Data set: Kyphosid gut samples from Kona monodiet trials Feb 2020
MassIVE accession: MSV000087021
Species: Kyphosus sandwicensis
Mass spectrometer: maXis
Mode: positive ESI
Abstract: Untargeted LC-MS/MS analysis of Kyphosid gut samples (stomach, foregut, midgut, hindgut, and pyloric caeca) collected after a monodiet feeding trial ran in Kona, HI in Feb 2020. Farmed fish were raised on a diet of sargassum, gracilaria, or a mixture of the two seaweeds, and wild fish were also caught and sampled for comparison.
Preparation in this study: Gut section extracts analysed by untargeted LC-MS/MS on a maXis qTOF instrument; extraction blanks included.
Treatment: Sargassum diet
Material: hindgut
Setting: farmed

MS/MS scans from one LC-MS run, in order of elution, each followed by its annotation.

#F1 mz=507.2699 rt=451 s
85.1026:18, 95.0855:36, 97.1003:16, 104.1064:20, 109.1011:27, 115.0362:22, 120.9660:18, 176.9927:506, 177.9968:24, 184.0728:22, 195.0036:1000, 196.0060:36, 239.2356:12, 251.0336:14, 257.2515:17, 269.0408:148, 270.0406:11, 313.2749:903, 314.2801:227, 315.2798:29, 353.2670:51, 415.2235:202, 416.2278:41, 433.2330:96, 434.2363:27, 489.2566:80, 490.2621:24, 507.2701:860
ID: [M+Na]+ of LPG 16:0, C22H45O9P.
Peaks: 176.9927: C3H7NaO5P+; 195.0036: C3H9NaO6P+; 313.2749: C19H37O3+ (loss of C3H8NaO6P); 489.2566: C22H43NaO8P+ (loss of H2O); 507.2701: precursor

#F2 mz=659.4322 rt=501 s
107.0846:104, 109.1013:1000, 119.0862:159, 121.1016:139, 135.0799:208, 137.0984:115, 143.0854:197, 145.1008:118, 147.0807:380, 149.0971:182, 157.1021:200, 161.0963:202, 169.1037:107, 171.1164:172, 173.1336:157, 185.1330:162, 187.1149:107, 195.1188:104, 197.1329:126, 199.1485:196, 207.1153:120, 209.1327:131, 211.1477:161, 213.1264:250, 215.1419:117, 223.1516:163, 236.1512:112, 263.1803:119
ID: Tentative: Fucoxanthin (C42H58O6, [M+H]+), CC(=O)OC1CC(C)(C)C(=C=CC(C)=CC=CC(C)=CC=CC=C(C)C=CC=C(C)C(=O)CC23OC2(C)CC(O)CC3(C)C)C(C)(O)C1, or a close isomer. Compound class: Prenol lipids.
Peaks: 107.0846: C8H11+; 109.1013: C8H13+; 119.0862: C9H11+; 121.1016: C9H13+; 135.0799: C9H11O+; 143.0854: C11H11+; 145.1008: C11H13+; 147.0807: C10H11O+; 157.1021: C12H13+; 161.0963: C11H13O+; 171.1164: C13H15+; 185.1330: C14H17+; 197.1329: C15H17+; 199.1485: C15H19+; 209.1327: C16H17+; 211.1477: C16H19+; 213.1264: C15H17O+; 263.1803: C20H23+

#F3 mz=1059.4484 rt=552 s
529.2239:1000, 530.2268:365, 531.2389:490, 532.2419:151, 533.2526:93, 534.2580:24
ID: No annotation.

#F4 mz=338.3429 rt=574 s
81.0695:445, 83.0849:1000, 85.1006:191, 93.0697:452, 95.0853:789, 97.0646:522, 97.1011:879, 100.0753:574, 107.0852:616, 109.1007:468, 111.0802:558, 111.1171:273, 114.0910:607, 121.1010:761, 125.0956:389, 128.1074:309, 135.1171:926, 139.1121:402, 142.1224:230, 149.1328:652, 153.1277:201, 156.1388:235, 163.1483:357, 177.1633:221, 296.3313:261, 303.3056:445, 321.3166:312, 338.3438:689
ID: FA 22:1 amide, C22H43NO, [M+H]+ (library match). (fatty acid amide).
Peaks: 81.0695: C6H9+; 83.0849: C6H11+; 85.1006: C6H13+; 93.0697: C7H9+; 95.0853: C7H11+; 97.0646: C6H9O+; 97.1011: C7H13+; 100.0753: C5H10NO+; 107.0852: C8H11+; 109.1007: C8H13+; 111.0802: C7H11O+; 111.1171: C8H15+; 114.0910: C6H12NO+; 121.1010: C9H13+; 125.0956: C8H13O+; 128.1074: C7H14NO+; 135.1171: C10H15+; 139.1121: C9H15O+ (loss of C13H29N); 142.1224: C8H16NO+ (loss of C14H28); 149.1328: C11H17+ (loss of C11H27NO); 153.1277: C10H17O+ (loss of C12H27N); 156.1388: C9H18NO+ (loss of C13H26); 163.1483: C12H19+ (loss of C10H25NO); 177.1633: C13H21+ (loss of C9H23NO); 303.3056: C22H39+ (loss of H2O + NH3); 321.3166: C22H41O+ (loss of NH3); 338.3438: precursor

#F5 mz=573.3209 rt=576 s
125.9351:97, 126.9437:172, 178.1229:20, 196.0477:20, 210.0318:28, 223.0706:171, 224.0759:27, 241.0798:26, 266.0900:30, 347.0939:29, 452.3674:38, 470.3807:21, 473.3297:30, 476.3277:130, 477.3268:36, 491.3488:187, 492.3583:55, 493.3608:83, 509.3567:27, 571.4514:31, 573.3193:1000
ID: No confident match or formula.

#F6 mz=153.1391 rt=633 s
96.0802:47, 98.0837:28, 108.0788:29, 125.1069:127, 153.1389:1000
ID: Ion formula C9H17N2+; adduct and structure open. Class: Azepanes.
Peaks: 96.0802: C6H10N+ (loss of C3H7N); 125.1069: C7H13N2+ (loss of C2H4); 153.1389: precursor
